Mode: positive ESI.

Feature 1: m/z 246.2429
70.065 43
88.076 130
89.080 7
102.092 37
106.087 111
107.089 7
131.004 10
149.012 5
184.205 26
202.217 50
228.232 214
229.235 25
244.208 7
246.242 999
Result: The ion is C14H32NO2+. Retention 5.2 min.

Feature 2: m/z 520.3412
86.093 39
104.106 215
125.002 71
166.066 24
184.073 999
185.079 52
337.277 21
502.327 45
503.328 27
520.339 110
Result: lysophosphatidylcholine; LPC 18:2; C26H50NO7P; [M+H]+. Double-bond position and branching are not determined. Retention 6.9 min.

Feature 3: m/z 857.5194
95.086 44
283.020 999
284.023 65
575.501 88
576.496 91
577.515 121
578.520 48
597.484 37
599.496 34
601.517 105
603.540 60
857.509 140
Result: Likely formula C43H79O13P ([M+Na]+, ion C43H79NaO13P+). Retention 7.9 min.

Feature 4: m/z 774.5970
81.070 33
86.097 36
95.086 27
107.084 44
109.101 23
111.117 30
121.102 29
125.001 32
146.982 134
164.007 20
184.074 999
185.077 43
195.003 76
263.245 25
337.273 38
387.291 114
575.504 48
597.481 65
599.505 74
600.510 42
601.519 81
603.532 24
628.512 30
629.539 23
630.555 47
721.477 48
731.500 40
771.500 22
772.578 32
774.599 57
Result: Unknown. Retention 8.8 min.

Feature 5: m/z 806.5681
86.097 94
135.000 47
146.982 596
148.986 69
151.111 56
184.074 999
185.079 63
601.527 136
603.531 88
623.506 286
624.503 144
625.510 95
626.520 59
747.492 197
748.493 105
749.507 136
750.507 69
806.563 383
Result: Likely formula C46H80NO8P ([M+H]+, ion C46H81NO8P+). Class: Glycerophospholipids. Retention 8.1 min.

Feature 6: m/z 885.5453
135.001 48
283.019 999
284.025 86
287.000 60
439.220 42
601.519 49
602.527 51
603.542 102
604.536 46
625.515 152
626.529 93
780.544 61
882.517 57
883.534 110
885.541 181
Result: Likely formula C45H83O13P ([M+Na]+, ion C45H83NaO13P+). Retention 8.2 min.

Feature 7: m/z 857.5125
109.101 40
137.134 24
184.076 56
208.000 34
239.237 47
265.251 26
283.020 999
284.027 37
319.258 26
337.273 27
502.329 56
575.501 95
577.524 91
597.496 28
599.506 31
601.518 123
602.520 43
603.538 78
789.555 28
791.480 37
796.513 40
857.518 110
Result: Likely formula C43H79O13P ([M+Na]+, ion C43H79NaO13P+). Retention 8.5 min.

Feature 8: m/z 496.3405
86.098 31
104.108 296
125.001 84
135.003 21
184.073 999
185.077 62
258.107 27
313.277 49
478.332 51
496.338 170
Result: Lipid: LPC 16:0 (C24H50NO7P, [M+H]+). Retention 7.1 min.

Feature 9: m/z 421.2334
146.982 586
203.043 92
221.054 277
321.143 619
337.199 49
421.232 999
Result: Likely formula C18H39O7P ([M+Na]+, ion C18H39NaO7P+). Retention 7.4 min.
Ranked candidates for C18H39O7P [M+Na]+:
  Tri(butoxyethyl)phosphate, CCCCOCCOP(=O)(OCCOCCCC)OCCOCCCC (17%)
  something else (83%)

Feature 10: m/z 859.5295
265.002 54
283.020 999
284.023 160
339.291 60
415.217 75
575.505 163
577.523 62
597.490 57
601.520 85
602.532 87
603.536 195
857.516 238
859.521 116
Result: Likely formula C43H81O13P ([M+Na]+, ion C43H81NaO13P+). Class: Glycerophospholipids. Retention 7.4 min.

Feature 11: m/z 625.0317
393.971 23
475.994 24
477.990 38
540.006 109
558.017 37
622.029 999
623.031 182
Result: Not annotated. Retention 6.3 min.

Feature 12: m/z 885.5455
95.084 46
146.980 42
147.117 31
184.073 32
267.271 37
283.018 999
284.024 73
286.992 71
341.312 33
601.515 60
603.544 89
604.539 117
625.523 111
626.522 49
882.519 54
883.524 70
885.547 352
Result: Likely formula C45H83O13P ([M+Na]+, ion C45H83NaO13P+). Retention 8.6 min.

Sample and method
Instrument: maXis
This injection: blank or medium control
Method: C18 RP-UPLC, Bruker maXis Impact QTOF
Extract: ethanol
Material: food
Dataset: ONR - Human Diet - QTOF
Accession: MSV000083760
